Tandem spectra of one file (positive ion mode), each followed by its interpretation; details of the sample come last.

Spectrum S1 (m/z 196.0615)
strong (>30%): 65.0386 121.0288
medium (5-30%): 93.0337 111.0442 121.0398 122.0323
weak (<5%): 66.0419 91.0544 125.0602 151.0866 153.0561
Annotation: Ion formula C9H10NO4+; adduct and structure open. It comes off at 150 s.

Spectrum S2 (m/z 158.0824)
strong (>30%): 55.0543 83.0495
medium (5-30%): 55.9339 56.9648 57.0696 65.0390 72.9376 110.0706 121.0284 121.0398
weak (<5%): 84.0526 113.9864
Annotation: Ion formula C7H12NO3+; adduct and structure open. It comes off at 151 s.

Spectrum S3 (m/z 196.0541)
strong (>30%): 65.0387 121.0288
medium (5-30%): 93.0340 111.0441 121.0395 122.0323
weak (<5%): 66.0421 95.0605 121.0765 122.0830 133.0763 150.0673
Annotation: Fragment formulas: 121.0395 C6H5N2O+, 93.0340 C6H5O+, 65.0387 C5H5+. Level 4: C8H9N3OS | [M+H]+. It comes off at 164 s.

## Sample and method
Source: Homo sapiens
Mass spectrometer: impact II
Study design: Comparison of full-scan, data-dependent and data-independent acquisition modes in untargeted LC-MS metabolomics. A standard mixture of 134 endogenous metabolites and a human urine sample were analysed at high and low amounts. These runs are reversed-phase positive mode DDA.
Sample: material: urine; method: reversed-phase, positive mode; dose: High concentration
Project: MetaboLights MTBLS1572 - GNPS Comparison of Full-Scan, Data-Dependent, and Data-Independent Acquisition Modes in Liquid Chromatography-Mass Spectrometry Based Untargeted Metabolomics.
